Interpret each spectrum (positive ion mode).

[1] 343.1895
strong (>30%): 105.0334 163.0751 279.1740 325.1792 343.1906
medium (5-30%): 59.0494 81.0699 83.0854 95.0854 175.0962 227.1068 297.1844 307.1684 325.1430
Main product ions: 325.1792 C21H25O3+, 163.0751 C10H11O2+, 105.0334 C7H5O+. The ion is C21H27O4+. Eluted at 5.5 min.

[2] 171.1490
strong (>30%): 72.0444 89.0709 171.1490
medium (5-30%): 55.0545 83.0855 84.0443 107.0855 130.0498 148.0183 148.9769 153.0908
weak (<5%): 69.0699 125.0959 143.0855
Peaks explained: 89.0709 C3H9N2O+, 72.0444 C3H6NO+. C9H19N2O+; most likely C9H18N2O as [M+H]+. No structure assigned. Eluted at 5.5 min.
Ranked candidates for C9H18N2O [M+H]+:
3-Cyclohexyl-1,1-dimethylurea, CN(C)C(=O)NC1CCCCC1, p=14%
something else, p=86%

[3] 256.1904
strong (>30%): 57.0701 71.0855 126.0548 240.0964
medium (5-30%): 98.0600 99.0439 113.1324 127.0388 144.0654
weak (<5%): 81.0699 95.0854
Main product ions: 126.0548 C6H8NO2+, 98.0600 C5H8NO+, 71.0855 C5H11+, 57.0701 C4H9+. C14H26NO3+; most likely C14H25NO3 as [M+H]+. No structure assigned. Eluted at 5.6 min.

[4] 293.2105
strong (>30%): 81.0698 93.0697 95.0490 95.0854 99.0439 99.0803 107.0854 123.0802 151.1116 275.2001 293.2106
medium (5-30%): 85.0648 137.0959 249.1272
Main product ions: 275.2001 C18H27O2+, 151.1116 C10H15O+, 95.0854 C7H11+. The ion is C18H29O3+. Eluted at 5.6 min.

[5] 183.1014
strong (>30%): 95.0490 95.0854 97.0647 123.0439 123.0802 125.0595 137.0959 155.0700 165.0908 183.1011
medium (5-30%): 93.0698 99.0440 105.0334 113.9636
Main product ions: 165.0908 C10H13O2+, 123.0439 C7H7O2+. The ion is C10H15O3+. Eluted at 5.6 min.

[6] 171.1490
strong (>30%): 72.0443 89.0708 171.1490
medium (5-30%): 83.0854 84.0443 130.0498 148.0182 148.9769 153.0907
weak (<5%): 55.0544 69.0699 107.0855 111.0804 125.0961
Fragment formulas: 107.0855 C8H11+, 89.0708 C3H9N2O+, 84.0443 C4H6NO+, 83.0854 C6H11+, 72.0443 C3H6NO+, 55.0544 C4H7+. C9H19N2O+; most likely C9H18N2O as [M+H]+. No structure assigned. Eluted at 5.7 min.
Ranked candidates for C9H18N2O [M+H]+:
3-Cyclohexyl-1,1-dimethylurea, CN(C)C(=O)NC1CCCCC1, p=14%
something else, p=86%

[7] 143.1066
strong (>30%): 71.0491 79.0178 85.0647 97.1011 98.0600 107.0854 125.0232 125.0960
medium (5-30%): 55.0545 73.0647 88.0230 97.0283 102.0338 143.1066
Peaks explained: 107.0854 C8H11+, 71.0491 C4H7O+. The ion is C8H15O2+. Eluted at 5.7 min.

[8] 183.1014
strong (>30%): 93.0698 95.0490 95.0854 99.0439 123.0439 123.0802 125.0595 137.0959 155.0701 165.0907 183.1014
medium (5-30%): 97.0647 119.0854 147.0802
Fragment formulas: 165.0907 C10H13O2+, 125.0595 C7H9O2+, 123.0802 C8H11O+, 123.0439 C7H7O2+. The ion is C10H15O3+. Eluted at 5.8 min.

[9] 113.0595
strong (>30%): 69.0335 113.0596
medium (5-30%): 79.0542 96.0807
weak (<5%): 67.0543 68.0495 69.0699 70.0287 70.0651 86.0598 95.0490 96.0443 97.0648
Peaks explained: 69.0699 C5H9+, 69.0335 C4H5O+, 67.0543 C5H7+. The ion is C6H9O2+. Eluted at 5.9 min.
Ranked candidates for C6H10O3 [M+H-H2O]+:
(Hydroxyethyl)methacrylate, C=C(C)C(=O)OCCO, p=39%
something else, p=61%

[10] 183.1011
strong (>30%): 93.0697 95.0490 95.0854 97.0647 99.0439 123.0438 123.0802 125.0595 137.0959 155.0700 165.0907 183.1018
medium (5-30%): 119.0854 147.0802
Fragment formulas: 165.0907 C10H13O2+, 125.0595 C7H9O2+, 123.0438 C7H7O2+. The ion is C10H15O3+. Eluted at 6.0 min.

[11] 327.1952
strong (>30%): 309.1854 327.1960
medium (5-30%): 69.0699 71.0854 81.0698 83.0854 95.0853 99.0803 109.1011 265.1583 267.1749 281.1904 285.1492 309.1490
Peaks explained: 309.1854 C21H25O2+, 281.1904 C20H25O+, 267.1749 C19H23O+, 265.1583 C19H21O+, 95.0853 C7H11+, 81.0698 C6H9+. The ion is C21H27O3+. Eluted at 6.1 min.

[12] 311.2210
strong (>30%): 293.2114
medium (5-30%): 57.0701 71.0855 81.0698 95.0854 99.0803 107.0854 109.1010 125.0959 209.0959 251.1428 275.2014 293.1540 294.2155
Fragments: 293.2114 C18H29O3+, 95.0854 C7H11+, 81.0698 C6H9+, 71.0855 C5H11+. The ion is C18H31O4+. Eluted at 6.2 min.

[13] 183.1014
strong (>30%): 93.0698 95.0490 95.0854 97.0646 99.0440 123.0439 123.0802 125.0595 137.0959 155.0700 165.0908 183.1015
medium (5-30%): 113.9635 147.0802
The ion is C10H15O3+. Eluted at 6.2 min.

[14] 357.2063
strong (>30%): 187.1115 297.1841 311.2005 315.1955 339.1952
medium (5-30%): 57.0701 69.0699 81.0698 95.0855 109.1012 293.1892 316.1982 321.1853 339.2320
Fragments: 339.1952 C22H27O3+, 315.1955 C20H27O3+, 187.1115 C13H15O+. Best ion formula, uncertain: C22H29O4+. Eluted at 6.3 min.

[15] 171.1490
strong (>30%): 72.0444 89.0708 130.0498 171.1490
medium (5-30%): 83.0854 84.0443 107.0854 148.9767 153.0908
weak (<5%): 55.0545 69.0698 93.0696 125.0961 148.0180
Peaks explained: 89.0708 C3H9N2O+, 84.0443 C4H6NO+, 72.0444 C3H6NO+. C9H19N2O+; most likely C9H18N2O as [M+H]+. No structure assigned. Eluted at 6.3 min.
Ranked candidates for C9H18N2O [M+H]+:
3-Cyclohexyl-1,1-dimethylurea, CN(C)C(=O)NC1CCCCC1, p=14%
something else, p=86%

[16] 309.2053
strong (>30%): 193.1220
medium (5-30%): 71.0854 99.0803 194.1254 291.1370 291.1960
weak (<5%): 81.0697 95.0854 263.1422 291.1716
Main product ions: 193.1220 C12H17O2+, 99.0803 C6H11O+, 71.0854 C5H11+. C18H29O4+; most likely C18H28O4 as [M+H]+. No structure assigned. Eluted at 6.3 min.

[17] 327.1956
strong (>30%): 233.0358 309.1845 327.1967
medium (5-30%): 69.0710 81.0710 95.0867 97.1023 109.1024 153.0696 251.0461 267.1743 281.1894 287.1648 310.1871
Fragment formulas: 309.1845 C21H25O2+, 281.1894 C20H25O+. The ion is C21H27O3+. Eluted at 6.4 min.

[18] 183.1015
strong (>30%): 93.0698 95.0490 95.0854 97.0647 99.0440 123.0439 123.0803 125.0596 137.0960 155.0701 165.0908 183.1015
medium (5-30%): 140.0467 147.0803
Main product ions: 165.0908 C10H13O2+, 125.0596 C7H9O2+, 123.0439 C7H7O2+, 95.0490 C6H7O+. The ion is C10H15O3+. Eluted at 6.4 min.

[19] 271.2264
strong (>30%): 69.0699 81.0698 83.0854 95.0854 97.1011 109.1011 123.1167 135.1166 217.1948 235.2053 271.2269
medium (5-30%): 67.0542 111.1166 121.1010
Main product ions: 109.1011 C8H13+, 95.0854 C7H11+, 81.0698 C6H9+. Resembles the [M+H]+ spectrum of FA 18:2;O (m/z 297.2424); the precursor differs by -C2H2. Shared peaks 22, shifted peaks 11. So [M+H]+ of C16H30O3. Most simply C2H2 fewer, position undetermined. Treat the relationship as a lead only. Eluted at 6.4 min.

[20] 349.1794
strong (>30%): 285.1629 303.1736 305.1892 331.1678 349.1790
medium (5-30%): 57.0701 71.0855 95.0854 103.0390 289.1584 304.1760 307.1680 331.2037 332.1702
Peaks explained: 331.1678 C23H23O2+, 305.1892 C22H25O+, 303.1736 C22H23O+, 289.1584 C21H21O+, 285.1629 C22H21+, 71.0855 C5H11+. The ion is C23H25O3+. Eluted at 6.5 min.

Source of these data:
Source given for the study: built environment
Instrument: Q Exactive
Sample metadata: material: cloth surface swab; surface location: elevatorFloor; setting: teaching building; method: C18 positive ESI Q Exactive Plus; extract: 50% ethanol
Project: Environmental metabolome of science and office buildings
